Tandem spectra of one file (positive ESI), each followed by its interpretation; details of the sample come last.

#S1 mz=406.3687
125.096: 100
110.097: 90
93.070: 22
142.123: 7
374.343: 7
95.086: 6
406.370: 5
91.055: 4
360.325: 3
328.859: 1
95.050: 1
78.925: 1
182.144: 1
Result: Likely formula C26H47NO2 ([M+H]+, ion C26H48NO2+). Retention 10.2 min.
Peaks:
406.370 precursor
374.343 C25H44NO+ (loss of CH4O)
142.123 C8H16NO+
125.096 C8H13O+
110.097 C7H12N+
95.086 C7H11+
93.070 C7H9+
91.055 C7H7+

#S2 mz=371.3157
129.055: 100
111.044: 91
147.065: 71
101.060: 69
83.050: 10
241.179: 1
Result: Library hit: Di(2-ethylhexyl) adipate; C22H42O4; [M+H]+; CCCCC(CC)COC(=O)CCCCC(=O)OCC(CC)CCCC. Belongs to Fatty Acyls. Retention 10.4 min.
Peaks:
147.065 C6H11O4+
129.055 C6H9O3+
111.044 C6H7O2+
101.060 C5H9O2+
83.050 C5H7O+

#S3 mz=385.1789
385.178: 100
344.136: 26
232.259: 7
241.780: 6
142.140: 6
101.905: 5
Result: Unknown. Retention 10.5 min.

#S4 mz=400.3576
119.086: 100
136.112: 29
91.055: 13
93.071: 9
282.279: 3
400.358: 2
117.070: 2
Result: The ion is C27H46NO+. Retention 10.6 min.
Peaks:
400.358 precursor
136.112 C9H14N+
119.086 C9H11+
93.071 C7H9+
91.055 C7H7+

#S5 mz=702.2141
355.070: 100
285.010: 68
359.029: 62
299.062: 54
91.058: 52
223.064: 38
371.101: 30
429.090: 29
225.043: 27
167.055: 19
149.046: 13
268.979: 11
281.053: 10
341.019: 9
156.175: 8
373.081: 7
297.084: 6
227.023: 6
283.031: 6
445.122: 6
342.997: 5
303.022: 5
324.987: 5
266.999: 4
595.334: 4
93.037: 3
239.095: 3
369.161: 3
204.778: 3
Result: No annotation. Retention 10.7 min.

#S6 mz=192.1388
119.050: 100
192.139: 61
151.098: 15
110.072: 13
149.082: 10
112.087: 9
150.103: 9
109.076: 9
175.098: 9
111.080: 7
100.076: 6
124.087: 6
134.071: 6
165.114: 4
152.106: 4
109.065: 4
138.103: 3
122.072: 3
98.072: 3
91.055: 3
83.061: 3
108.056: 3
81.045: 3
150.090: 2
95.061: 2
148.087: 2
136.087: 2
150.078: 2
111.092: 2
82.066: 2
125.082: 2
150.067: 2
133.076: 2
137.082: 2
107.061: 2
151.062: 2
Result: The ion is C12H18NO+. Likely class: Benzene and substituted derivatives. Retention 10.9 min.
Peaks:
192.139 precursor
119.050 C8H7O+ (loss of C4H11N)
100.076 C5H10NO+ (loss of C7H8)

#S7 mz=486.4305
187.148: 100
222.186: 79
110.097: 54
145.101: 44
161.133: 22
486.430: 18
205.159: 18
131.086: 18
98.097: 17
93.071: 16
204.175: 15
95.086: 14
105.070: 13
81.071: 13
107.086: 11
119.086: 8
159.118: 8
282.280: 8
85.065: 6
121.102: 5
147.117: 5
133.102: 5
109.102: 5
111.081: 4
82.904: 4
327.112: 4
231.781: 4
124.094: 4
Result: The ion is C32H56NO2+. Retention 11.0 min.
Peaks:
486.430 precursor
282.280 C18H36NO+
222.186 C14H24NO+
205.159 C14H21O+
204.175 C14H22N+
187.148 C14H19+
161.133 C12H17+
159.118 C12H15+
147.117 C11H15+
145.101 C11H13+
133.102 C10H13+
131.086 C10H11+
121.102 C9H13+
119.086 C9H11+
111.081 C7H11O+
110.097 C7H12N+
109.102 C8H13+
107.086 C8H11+
105.070 C8H9+
98.097 C6H12N+
95.086 C7H11+
93.071 C7H9+
85.065 C5H9O+
81.071 C6H9+

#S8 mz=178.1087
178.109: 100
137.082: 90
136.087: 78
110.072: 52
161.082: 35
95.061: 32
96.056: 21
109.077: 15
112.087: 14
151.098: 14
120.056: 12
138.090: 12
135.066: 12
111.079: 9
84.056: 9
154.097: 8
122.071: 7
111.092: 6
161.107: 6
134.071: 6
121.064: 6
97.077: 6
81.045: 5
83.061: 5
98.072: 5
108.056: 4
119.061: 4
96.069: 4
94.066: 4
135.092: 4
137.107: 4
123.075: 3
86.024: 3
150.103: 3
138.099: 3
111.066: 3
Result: The ion is C8H12N5+. Retention 11.2 min.
Peaks:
178.109 precursor
161.082 C8H9N4+ (loss of NH3)
151.098 C7H11N4+ (loss of HCN)
138.090 C6H10N4+•
137.082 C6H9N4+ (loss of C2H3N)
136.087 C7H10N3+ (loss of CH2N2)
135.066 C6H7N4+ (loss of C2H5N)
134.071 C7H8N3+ (loss of CH4N2)
122.071 C6H8N3+ (loss of C2H4N2)
120.056 C6H6N3+ (loss of C2H6N2)
119.061 C7H7N2+ (loss of CH5N3)
112.087 C5H10N3+ (loss of C3H2N2)
111.092 C6H11N2+ (loss of C2HN3)
110.072 C5H8N3+ (loss of C3H4N2)
109.077 C6H9N2+ (loss of C2H3N3)
108.056 C5H6N3+ (loss of C3H6N2)
98.072 C4H8N3+ (loss of C4H4N2)
97.077 C5H9N2+ (loss of C3H3N3)
96.056 C4H6N3+ (loss of C4H6N2)
95.061 C5H7N2+ (loss of C3H5N3)
94.066 C6H8N+ (loss of C2H4N4)
84.056 C3H6N3+ (loss of C5H6N2)
83.061 C4H7N2+ (loss of C4H5N3)
81.045 C4H5N2+ (loss of C4H7N3)

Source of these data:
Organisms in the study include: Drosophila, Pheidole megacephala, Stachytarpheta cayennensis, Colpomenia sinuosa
Mass spectrometer: Q Exactive
Material: seawater dissolved organic matter
Method: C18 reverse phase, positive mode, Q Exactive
Latitude and longitude as deposited: 21.64 N, 158.07 W
Extract: methanol (100%)
Study: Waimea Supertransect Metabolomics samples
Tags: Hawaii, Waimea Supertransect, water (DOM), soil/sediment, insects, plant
